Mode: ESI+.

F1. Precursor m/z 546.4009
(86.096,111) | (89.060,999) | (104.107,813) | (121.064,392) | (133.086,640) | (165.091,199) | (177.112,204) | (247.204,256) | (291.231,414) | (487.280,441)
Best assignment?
The ion is C29H56NO8+. Estimated probability 1.00. It comes off at 5.4 min.

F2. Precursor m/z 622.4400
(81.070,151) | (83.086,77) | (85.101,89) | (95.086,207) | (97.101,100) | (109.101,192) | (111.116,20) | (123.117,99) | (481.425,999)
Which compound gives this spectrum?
The ion is C32H65NO8P+. Estimated probability 1.00. It comes off at 5.4 min.

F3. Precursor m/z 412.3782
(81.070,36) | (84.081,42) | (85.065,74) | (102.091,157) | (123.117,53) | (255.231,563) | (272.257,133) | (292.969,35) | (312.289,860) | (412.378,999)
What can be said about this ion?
Ion C25H50NO3+, likely [M+H]+ of C25H49NO3; structure open. Estimated probability 0.90. It comes off at 5.3 min.
Possible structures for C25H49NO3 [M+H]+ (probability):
- 18% CCCCCCCCCCCCCC(=O)OCCN1C(C)(C)CC(O)CC1(C)C (in silico)
- 82% none of these

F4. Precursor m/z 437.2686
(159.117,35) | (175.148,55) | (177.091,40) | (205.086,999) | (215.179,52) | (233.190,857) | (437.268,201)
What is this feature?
The ion is C28H37O4+. Estimated probability 0.91. It comes off at 5.3 min.

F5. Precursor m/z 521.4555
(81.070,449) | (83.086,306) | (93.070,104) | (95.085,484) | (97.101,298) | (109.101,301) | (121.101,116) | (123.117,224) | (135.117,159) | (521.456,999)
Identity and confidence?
The ion is C33H61O4+. Estimated probability 1.00. It comes off at 5.4 min.

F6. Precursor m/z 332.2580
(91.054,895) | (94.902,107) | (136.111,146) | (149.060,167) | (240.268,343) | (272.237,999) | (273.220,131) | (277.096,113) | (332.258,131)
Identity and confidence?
The ion is C21H34NO2+. Estimated probability 0.98. It comes off at 5.3 min.

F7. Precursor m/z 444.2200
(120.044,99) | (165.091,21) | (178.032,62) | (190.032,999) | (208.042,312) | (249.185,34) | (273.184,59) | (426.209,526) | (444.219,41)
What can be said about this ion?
Ion C25H34NO4S+, likely [M+H]+ of C25H33NO4S; structure open. Estimated probability 0.97. It comes off at 5.4 min.

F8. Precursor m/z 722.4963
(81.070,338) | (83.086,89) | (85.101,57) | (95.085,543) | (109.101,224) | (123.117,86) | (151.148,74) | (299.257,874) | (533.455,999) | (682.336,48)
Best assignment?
Level 3: PG 31:2 | C37H69O10P | [M+NH4]+. It comes off at 5.2 min.

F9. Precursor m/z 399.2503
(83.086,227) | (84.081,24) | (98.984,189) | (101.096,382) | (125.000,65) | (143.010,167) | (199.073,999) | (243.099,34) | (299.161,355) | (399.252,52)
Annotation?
Putatively Tri(butoxyethyl)phosphate (C18H39O7P, [M+H]+): C(COCCCC)OP(=O)(OCCOCCCC)OCCOCCCC. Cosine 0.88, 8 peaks. It comes off at 5.3 min.

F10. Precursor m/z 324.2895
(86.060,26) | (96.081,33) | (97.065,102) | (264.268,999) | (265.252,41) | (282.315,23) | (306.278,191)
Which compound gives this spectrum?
The ion is C20H38NO2+. Estimated probability 1.00. It comes off at 5.3 min.

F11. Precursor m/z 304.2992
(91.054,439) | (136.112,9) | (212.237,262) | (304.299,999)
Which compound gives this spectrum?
The ion is C21H38N+. Class: Benzene and substituted derivatives. Estimated probability 1.00. It comes off at 5.3 min.

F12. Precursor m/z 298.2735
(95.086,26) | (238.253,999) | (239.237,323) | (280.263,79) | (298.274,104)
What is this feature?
The ion is C18H36NO2+. Estimated probability 0.96. It comes off at 5.4 min.

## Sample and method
Sample origin: Bacillus cereus
MS platform: Q Exactive
Preparation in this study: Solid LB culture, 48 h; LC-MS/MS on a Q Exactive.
Genotype: cesPT mutant
Time: 48 h
Medium: LB agar
Strain: AH187
Dataset: Baccereus
